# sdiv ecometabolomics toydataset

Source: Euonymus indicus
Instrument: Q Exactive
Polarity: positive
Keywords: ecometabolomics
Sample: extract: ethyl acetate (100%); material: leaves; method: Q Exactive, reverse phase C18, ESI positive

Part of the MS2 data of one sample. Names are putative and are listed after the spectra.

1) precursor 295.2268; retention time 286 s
(67.0551;47) "C5H7+",(69.0709;18) "C5H9+",(71.0864;89) "C5H11+",(79.0550;28) "C6H7+",(81.0706;46) "C6H9+",(91.0549;26) "C7H7+",(93.0705;57) "C7H9+",(95.0861;33) "C7H11+",(99.0810;62) "C6H11O+",(105.0703;28) "C8H9+",(107.0860;38) "C8H11+",(109.1015;24) "C8H13+",(119.0861;21) "C9H11+",(121.1015;27) "C9H13+",(133.1014;19) "C10H13+",(135.1168;38) "C10H15+",(149.1325;20) "C11H17+",(151.1119;35) "C10H15O+",(161.1326;32) "C12H17+",(179.1432;57) "C12H19O+",(277.2161;100) "C18H29O2+ (loss of H2O)",(295.2273;20) "C18H31O3+ (precursor)"
2) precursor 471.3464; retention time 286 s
(69.0706;5) "C5H9+",(81.0706;5) "C6H9+",(93.0707;5) "C7H9+",(95.0862;14) "C7H11+",(107.0857;11) "C8H11+",(109.1017;14) "C8H13+",(119.0858;5) "C9H11+",(121.1016;13) "C9H13+",(123.1168;4) "C9H15+",(133.1010;12) "C10H13+",(135.1176;8) "C10H15+",(145.1014;6) "C11H13+",(175.1480;4) "C13H19+",(259.1700;3) "C17H23O2+",(367.2589;3),(378.7982;3),(378.8609;5),(378.9034;10),(378.9455;3),(435.3265;4) "C30H43O2+ (loss of 2 H2O)",(453.3368;20) "C30H45O3+ (loss of H2O)",(471.3466;100) "C30H47O4+ (precursor)"
3) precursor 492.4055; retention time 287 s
(81.0706;17) "C6H9+",(95.0861;25) "C7H11+",(107.0860;20) "C8H11+",(109.0653;45) "C7H9O+",(109.1017;17) "C8H13+",(119.0861;24) "C9H11+",(121.1015;28) "C9H13+",(123.1173;19) "C9H15+",(133.1015;29) "C10H13+",(135.1171;48) "C10H15+",(147.1169;17) "C11H15+",(149.1328;31) "C11H17+",(189.1640;100) "C14H21+",(203.1797;12) "C15H23+",(207.1746;74) "C14H23O+",(235.1686;16),(249.1855;18) "C16H25O2+",(281.2272;26),(421.3480;18) "C30H45O+ (loss of H9NO3)",(439.3578;34) "C30H47O2+ (loss of 2 H2O + NH3)",(457.3683;61) "C30H49O3+ (loss of H2O + NH3)",(475.3790;91) "C30H51O4+ (loss of NH3)"
4) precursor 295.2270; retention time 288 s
(67.0552;45) "C5H7+",(69.0708;36) "C5H9+",(71.0864;23) "C5H11+",(79.0551;34) "C6H7+",(81.0343;31) "C5H5O+",(81.0707;42) "C6H9+",(83.0861;15) "C6H11+",(91.0550;19) "C7H7+",(93.0706;48) "C7H9+",(95.0499;25) "C6H7O+",(95.0863;31) "C7H11+",(105.0705;19) "C8H9+",(107.0861;27) "C8H11+",(109.1018;20) "C8H13+",(119.0859;18) "C9H11+",(121.1017;20) "C9H13+",(133.1020;16) "C10H13+",(147.1173;18) "C11H15+",(151.1120;43) "C10H15O+",(161.1329;16) "C12H17+",(277.2167;100) "C18H29O2+ (loss of H2O)",(295.2289;23) "C18H31O3+ (precursor)"
5) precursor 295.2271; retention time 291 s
(55.0551;11) "C4H7+",(67.0551;35) "C5H7+",(69.0707;33) "C5H9+",(79.0551;19) "C6H7+",(81.0343;48) "C5H5O+",(81.0706;36) "C6H9+",(83.0499;11) "C5H7O+",(91.0549;10) "C7H7+",(93.0705;30) "C7H9+",(95.0496;31) "C6H7O+",(95.0859;14) "C7H11+",(105.0704;18) "C8H9+",(107.0857;20) "C8H11+",(109.1017;12) "C8H13+",(133.1012;19) "C10H13+",(135.1168;10) "C10H15+",(147.1167;15) "C11H15+",(151.1118;37) "C10H15O+",(161.1325;13) "C12H17+",(165.1276;13) "C11H17O+",(231.2112;9) "C17H27+ (loss of CH2O2 + H2O)",(277.2163;100) "C18H29O2+ (loss of H2O)"
6) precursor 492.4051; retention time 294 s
(95.0861;28) "C7H11+",(107.0858;47) "C8H11+",(109.0653;99) "C7H9O+",(109.1016;29) "C8H13+",(119.0861;34) "C9H11+",(121.1014;44) "C9H13+",(123.1167;24) "C9H15+",(133.1015;24) "C10H13+",(135.1169;54) "C10H15+",(147.1168;24) "C11H15+",(149.1328;38) "C11H17+",(189.1637;71) "C14H21+",(201.1640;27) "C15H21+",(207.1744;78) "C14H23O+",(227.1798;19) "C17H23+",(249.1849;33) "C16H25O2+",(281.2267;73),(421.3466;62) "C30H45O+ (loss of H9NO3)",(439.3575;45) "C30H47O2+ (loss of 2 H2O + NH3)",(457.3676;95) "C30H49O3+ (loss of H2O + NH3)",(474.3044;39),(475.3781;100) "C30H51O4+ (loss of NH3)"
7) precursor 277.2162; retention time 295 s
(55.0552;15) "C4H7+",(67.0552;41) "C5H7+",(69.0708;36) "C5H9+",(79.0550;41) "C6H7+",(81.0343;37) "C5H5O+",(81.0708;42) "C6H9+",(83.0498;12) "C5H7O+",(91.0549;19) "C7H7+",(93.0705;62) "C7H9+",(95.0498;32) "C6H7O+",(95.0863;24) "C7H11+",(105.0707;20) "C8H9+",(107.0860;40) "C8H11+",(109.1015;14) "C8H13+",(121.1016;20) "C9H13+",(133.1012;19) "C10H13+",(135.1172;19) "C10H15+",(147.1172;19) "C11H15+",(149.1328;18) "C11H17+",(151.1120;23) "C10H15O+",(161.1328;16) "C12H17+",(277.2165;100) "C18H29O2+ (precursor)"
8) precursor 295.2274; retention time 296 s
(67.0552;9) "C5H7+",(69.0709;15) "C5H9+",(79.0552;9) "C6H7+",(81.0345;9) "C5H5O+",(81.0708;22) "C6H9+",(93.0707;10) "C7H9+",(95.0501;5) "C6H7O+",(95.0863;8) "C7H11+",(105.0706;7) "C8H9+",(107.0862;7) "C8H11+",(109.0654;11) "C7H9O+",(111.0447;11) "C6H7O2+",(123.0810;6) "C8H11O+",(133.1015;7) "C10H13+",(137.0601;100) "C8H9O2+",(147.1174;8) "C11H15+",(151.1119;7) "C10H15O+",(161.0967;5) "C11H13O+",(231.1753;6) "C16H23O+ (loss of C2H8O2)",(249.1851;6) "C16H25O2+ (loss of C2H6O)",(277.1807;42),(277.2169;27) "C18H29O2+ (loss of H2O)"
9) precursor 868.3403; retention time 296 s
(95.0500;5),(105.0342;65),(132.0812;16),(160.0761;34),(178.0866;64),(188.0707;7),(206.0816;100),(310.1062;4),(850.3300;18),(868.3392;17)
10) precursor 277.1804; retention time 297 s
(55.0188;4),(67.0553;4) "C5H7+",(69.0709;3),(79.0551;3),(81.0708;19) "C6H9+",(93.0708;4) "C7H9+",(95.0862;3),(107.0861;4) "C8H11+",(109.0654;8) "C7H9O+",(111.0447;12) "C6H7O2+",(121.1017;4),(133.1017;3),(135.1175;4) "C10H15+",(137.0600;100) "C8H9O2+",(147.1173;6) "C11H15+",(161.0963;6) "C11H13O+",(175.1122;3),(203.1799;4) "C15H23+ (loss of C2H2O3)",(213.1641;3),(231.1752;7) "C16H23O+ (loss of CH2O2)",(249.1852;4) "C16H25O2+ (loss of CO)",(277.1808;14) "C17H25O3+ (precursor)"
11) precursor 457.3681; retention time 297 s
(71.0500;9) "C4H7O+",(81.0708;8) "C6H9+",(95.0865;12) "C7H11+",(107.0861;14) "C8H11+",(109.1018;18) "C8H13+",(119.0861;7) "C9H11+",(121.1017;14) "C9H13+",(123.1171;10) "C9H15+",(127.1121;13) "C8H15O+",(133.1016;8) "C10H13+",(135.1174;9) "C10H15+",(145.1017;9) "C11H13+",(159.1172;11) "C12H15+",(161.1332;7) "C12H17+",(171.1170;14) "C13H15+",(173.1330;12) "C13H17+",(185.1337;7) "C14H17+",(187.1490;10) "C14H19+",(239.1800;15),(421.3488;18) "C30H45O+ (loss of 2 H2O)",(439.3593;36) "C30H47O2+ (loss of H2O)",(457.3696;100) "C30H49O3+ (precursor)"
12) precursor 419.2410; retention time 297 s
(137.0595;10) "C8H9O2+",(317.1727;100) "C17H26NaO4+",(319.1949;16),(335.1835;3),(337.2052;26),(355.2143;5),(419.2396;56) "C22H36NaO6+ (precursor)"
13) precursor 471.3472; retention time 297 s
(81.0706;24) "C6H9+",(93.0705;20) "C7H9+",(95.0860;37) "C7H11+",(105.0707;11) "C8H9+",(107.0861;32) "C8H11+",(109.1017;26) "C8H13+",(119.0860;12) "C9H11+",(121.1016;21) "C9H13+",(123.1176;12) "C9H15+",(133.1017;20) "C10H13+",(135.1171;9) "C10H15+",(147.1171;12) "C11H15+",(161.1326;12) "C12H17+",(189.1650;11) "C14H21+",(257.0491;8),(317.0515;21),(378.8680;12),(378.9114;26),(425.3435;10) "C29H45O2+ (loss of CH2O2)",(435.3258;9) "C30H43O2+ (loss of 2 H2O)",(453.3376;20) "C30H45O3+ (loss of H2O)",(471.3459;100) "C30H47O4+ (precursor)"
14) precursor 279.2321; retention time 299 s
(55.0187;3),(55.0552;12) "C4H7+",(57.0707;10) "C4H9+",(67.0552;55) "C5H7+",(69.0708;13) "C5H9+",(79.0550;9) "C6H7+",(81.0707;72) "C6H9+",(83.0863;4) "C6H11+",(85.1018;4) "C6H13+",(93.0705;12) "C7H9+",(95.0863;100) "C7H11+",(97.1016;3),(107.0861;10) "C8H11+",(109.1018;55) "C8H13+",(111.0809;3),(119.0857;4),(121.1019;5) "C9H13+",(123.1170;11) "C9H15+",(149.0235;48),(149.1330;4) "C11H17+",(155.1067;4),(279.2328;26) "C18H31O2+ (precursor)"
15) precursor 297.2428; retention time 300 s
(55.0552;12) "C4H7+",(67.0552;68) "C5H7+",(69.0708;18) "C5H9+",(79.0551;11) "C6H7+",(81.0707;90) "C6H9+",(83.0864;11) "C6H11+",(85.1019;14) "C6H13+",(93.0705;13) "C7H9+",(95.0863;100) "C7H11+",(97.1021;11) "C7H13+",(107.0860;14) "C8H11+",(109.1017;81) "C8H13+",(113.0968;15) "C7H13O+",(121.1016;16) "C9H13+",(123.1173;26) "C9H15+",(125.0967;11) "C8H13O+",(135.1171;9) "C10H15+",(137.1329;9) "C10H17+",(141.1277;9) "C9H17O+",(167.1434;8) "C11H19O+",(261.2224;9) "C18H29O+ (loss of 2 H2O)",(279.2321;76) "C18H31O2+ (loss of H2O)"
16) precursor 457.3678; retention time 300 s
(81.0706;21) "C6H9+",(93.0705;9) "C7H9+",(95.0860;30) "C7H11+",(107.0860;27) "C8H11+",(109.1018;19) "C8H13+",(119.0858;24) "C9H11+",(121.1015;23) "C9H13+",(133.1013;23) "C10H13+",(135.1171;33) "C10H15+",(145.1011;16) "C11H13+",(147.1168;23) "C11H15+",(149.1328;14) "C11H17+",(159.1174;17) "C12H15+",(161.1326;16) "C12H17+",(175.1484;21) "C13H19+",(201.1640;16) "C15H21+",(203.1797;27) "C15H23+",(213.1640;16),(283.2421;9),(421.3465;100) "C30H45O+ (loss of 2 H2O)",(439.3562;24),(457.3728;63) "C30H49O3+ (precursor)"
17) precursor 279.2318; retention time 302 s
(55.0188;22) "C3H3O+",(55.0552;24) "C4H7+",(57.0708;10) "C4H9+",(67.0551;75) "C5H7+",(69.0708;33) "C5H9+",(79.0550;21) "C6H7+",(81.0706;100) "C6H9+",(83.0862;12) "C6H11+",(93.0704;28) "C7H9+",(95.0861;97) "C7H11+",(97.0657;13) "C6H9O+",(97.1015;12) "C7H13+",(107.0861;18) "C8H11+",(109.1015;44) "C8H13+",(121.1014;25) "C9H13+",(123.1171;20) "C9H15+",(125.0965;30) "C8H13O+",(135.1171;23) "C10H15+",(137.1328;11) "C10H17+",(149.0236;21),(261.2214;10) "C18H29O+ (loss of H2O)",(279.2320;42) "C18H31O2+ (precursor)"
18) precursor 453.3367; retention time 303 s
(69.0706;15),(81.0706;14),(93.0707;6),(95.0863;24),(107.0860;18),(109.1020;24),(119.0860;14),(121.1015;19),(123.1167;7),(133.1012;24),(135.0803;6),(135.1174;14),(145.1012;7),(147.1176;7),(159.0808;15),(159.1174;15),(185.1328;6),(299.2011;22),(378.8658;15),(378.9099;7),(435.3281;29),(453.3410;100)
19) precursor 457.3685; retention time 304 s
(81.0706;13) "C6H9+",(93.0703;12) "C7H9+",(95.0861;55) "C7H11+",(107.0861;50) "C8H11+",(109.1017;42) "C8H13+",(119.0860;15) "C9H11+",(121.1016;32) "C9H13+",(123.1171;11) "C9H15+",(133.1015;25) "C10H13+",(135.1173;33) "C10H15+",(145.1013;10) "C11H13+",(147.1171;23) "C11H15+",(159.1173;14) "C12H15+",(161.1329;14) "C12H17+",(171.1169;14) "C13H15+",(187.1485;11) "C14H19+",(189.1640;10) "C14H21+",(378.8300;22),(378.8701;10),(421.3489;14) "C30H45O+ (loss of 2 H2O)",(439.3582;33) "C30H47O2+ (loss of H2O)",(457.3732;100) "C30H49O3+ (precursor)"
20) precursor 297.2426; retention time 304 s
(55.0188;11) "C3H3O+",(55.0551;12) "C4H7+",(57.0708;28) "C4H9+",(67.0552;58) "C5H7+",(69.0710;43) "C5H9+",(79.0551;21) "C6H7+",(81.0707;73) "C6H9+",(93.0705;38) "C7H9+",(95.0862;77) "C7H11+",(97.1017;19) "C7H13+",(107.0860;23) "C8H11+",(109.1018;48) "C8H13+",(121.1014;25) "C9H13+",(123.1171;26) "C9H15+",(135.1169;23) "C10H15+",(139.1117;22) "C9H15O+",(169.1225;27) "C10H17O2+",(183.1381;40) "C11H19O2+",(250.9384;9),(251.2387;19) "C17H31O+ (loss of CH2O2)",(261.2217;10) "C18H29O+ (loss of 2 H2O)",(279.2324;100) "C18H31O2+ (loss of H2O)"
21) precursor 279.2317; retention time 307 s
(55.0551;10) "C4H7+",(57.0709;32) "C4H9+",(67.0551;51) "C5H7+",(69.0708;26) "C5H9+",(71.0135;10) "C3H3O2+",(71.0864;33) "C5H11+",(79.0551;15) "C6H7+",(81.0706;63) "C6H9+",(83.0862;15) "C6H11+",(93.0705;22) "C7H9+",(95.0862;51) "C7H11+",(107.0861;14) "C8H11+",(109.1017;23) "C8H13+",(121.1014;24) "C9H13+",(123.1174;16) "C9H15+",(135.1171;19) "C10H15+",(141.1277;24) "C9H17O+",(149.0236;17),(169.1590;9) "C11H21O+",(183.1382;100) "C11H19O2+ (loss of C7H12)",(261.2218;14) "C18H29O+ (loss of H2O)",(279.2324;44) "C18H31O2+ (precursor)"
22) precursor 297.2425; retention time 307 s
(55.0551;3),(57.0345;5) "C3H5O+",(57.0709;8) "C4H9+",(67.0551;9) "C5H7+",(69.0708;9) "C5H9+",(71.0137;5) "C3H3O2+",(71.0864;9) "C5H11+",(81.0707;16) "C6H9+",(83.0864;4) "C6H11+",(93.0708;4) "C7H9+",(95.0862;19) "C7H11+",(107.0859;3),(109.1018;8) "C8H13+",(121.1016;7) "C9H13+",(123.1170;3),(135.1169;4),(141.1275;6) "C9H17O+",(153.1280;5) "C10H17O+",(169.1588;14) "C11H21O+",(183.1382;100) "C11H19O2+",(251.2371;22) "C17H31O+ (loss of CH2O2)",(279.2318;14) "C18H31O2+ (loss of H2O)"
23) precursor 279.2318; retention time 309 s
(55.0188;55) "C3H3O+",(55.0553;28) "C4H7+",(67.0551;69) "C5H7+",(69.0708;100) "C5H9+",(79.0550;27) "C6H7+",(81.0706;63) "C6H9+",(83.0499;17) "C5H7O+",(83.0863;50) "C6H11+",(93.0705;62) "C7H9+",(95.0862;55) "C7H11+",(97.0654;17) "C6H9O+",(107.0859;47) "C8H11+",(109.1016;38) "C8H13+",(111.0812;8) "C7H11O+",(121.1013;29) "C9H13+",(123.1175;7) "C9H15+",(133.1018;7) "C10H13+",(135.1172;36) "C10H15+",(149.1327;7) "C11H17+",(153.1276;85) "C10H17O+",(261.2215;17) "C18H29O+ (loss of H2O)",(279.2314;43) "C18H31O2+ (precursor)"
24) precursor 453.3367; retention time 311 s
(67.0551;14) "C5H7+",(69.0707;15) "C5H9+",(81.0707;23) "C6H9+",(93.0706;16) "C7H9+",(95.0864;34) "C7H11+",(105.0705;16) "C8H9+",(107.0862;34) "C8H11+",(109.1018;76) "C8H13+",(119.0860;21) "C9H11+",(121.1015;24) "C9H13+",(133.1015;24) "C10H13+",(135.1170;17) "C10H15+",(145.1014;12) "C11H13+",(159.1173;14) "C12H15+",(161.1329;12) "C12H17+",(171.1174;24) "C13H15+",(185.1331;12) "C14H17+",(203.1803;25) "C15H23+",(217.1956;22) "C16H25+",(231.1384;21) "C15H19O2+",(435.3250;38),(453.3375;100) "C30H45O3+ (precursor)"
25) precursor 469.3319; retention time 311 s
(81.0707;5) "C6H9+",(95.0863;11) "C7H11+",(107.0862;9) "C8H11+",(109.1017;7) "C8H13+",(119.0865;8) "C9H11+",(121.1013;10) "C9H13+",(123.1177;3) "C9H15+",(133.1015;7) "C10H13+",(135.1169;6) "C10H15+",(147.1170;6) "C11H15+",(149.0963;6) "C10H13O+",(161.1328;5) "C12H17+",(173.1332;3) "C13H17+",(175.1493;4) "C13H19+",(187.1492;6) "C14H19+",(189.1643;6) "C14H21+",(215.1437;6) "C15H19O+",(217.1595;5) "C15H21O+",(233.1545;11) "C15H21O2+",(423.3279;5) "C29H43O2+ (loss of CH2O2)",(451.3179;9),(469.3321;100) "C30H45O4+ (precursor)"

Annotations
1 (295.2268): Composition C18H31O3+; not identified further. Likely class: Fatty Acyls.
2 (471.3464): Composition C30H47O4+; not identified further.
3 (492.4055): Composition C30H54NO4+; not identified further.
4 (295.2270): Composition C18H31O3+; not identified further.
5 (295.2271): Composition C18H31O3+; not identified further. Likely class: Fatty Acyls.
6 (492.4051): Composition C30H54NO4+; not identified further.
7 (277.2162): Composition C18H29O2+; not identified further.
8 (295.2274): Composition C18H31O3+; not identified further.
9 (868.3403): No confident match or formula.
10 (277.1804): Composition C17H25O3+; not identified further.
11 (457.3681): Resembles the [M+H]+ spectrum of Panaxadiol (CC1(C)CCCC(C)(C2CCC3(C)C2C(O)CC2C4(C)CCC(O)C(C)(C)C4CCC23C)O1, m/z 461.3989); the precursor differs by -H4. Likely C30H48O3, observed as [M+H]+. The link is tentative. May be an in-source fragment of 6.
12 (419.2410): Likely formula C22H36O6 ([M+Na]+, ion C22H36NaO6+).
13 (471.3472): Composition C30H47O4+; not identified further.
Candidates for C30H46O4 [M+H]+, with the chance of each: Kadsuracoccinic acid C, C=C(C)C1CCC2C(=CCC3(C)C(C(C)CCC=C(C)C(=O)O)CCC23C)C1(C)CCC(=O)O, p=20%; Nigranoic acid, C=C(C)C1CCC2C3(C)CCC(C(C)CCC=C(C)C(=O)O)C3(C)CCC23CC13CCC(=O)O, p=9%; enoxolone, CC1(C(=O)O)CCC2(C)CCC3(C)C(=CC(=O)C4C5(C)CCC(O)C(C)(C)C5CCC43C)C2C1, p=6%; CC1OC(=O)CCC2C1(C)CCC1C2(C)CCC23C(=O)OC(CC4(C)CCC(C)(C)CC42)C13C, p=6%; 11-Keto-beta-boswellic acid, CC1CCC2(C)CCC3(C)C(=CC(=O)C4C5(C)CCC(O)C(C)(C(=O)O)C5CCC43C)C2C1C, p=3%; something else, p=56%
14 (279.2321): Composition C18H31O2+; not identified further. Likely class: Fatty Acyls.
15 (297.2428): Composition C18H33O3+; not identified further.
16 (457.3678): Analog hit: Protopanaxatriol | CC(C)=CCCC(C)(O)C1CCC2(C)C1C(O)CC1C3(C)CCC(O)C(C)(C)C3C(O)CC12C | [M+H-2H2O]+ | delta +15.9949 | +O. That gives C30H49O3+. The link is tentative.
17 (279.2318): Composition C18H31O2+; not identified further. Likely class: Fatty Acyls.
18 (453.3367): No annotation.
19 (457.3685): Level 3: related to the [M+H-2H2O]+ ion of Protopanaxatriol, CC(C)=CCCC(C)(O)C1CCC2(C)C1C(O)CC1C3(C)CCC(O)C(C)(C)C3C(O)CC12C, with +O (+15.9949 Da). That gives C30H49O3+. The link is tentative.
20 (297.2426): Composition C18H33O3+; not identified further.
21 (279.2317): Composition C18H31O2+; not identified further. Likely class: Fatty Acyls.
22 (297.2425): Composition C18H33O3+; not identified further.
23 (279.2318): Composition C18H31O2+; not identified further. Likely class: Fatty Acyls.
24 (453.3367): Composition C30H45O3+; not identified further.
25 (469.3319): Composition C30H45O4+; not identified further. Likely class: Prenol lipids.
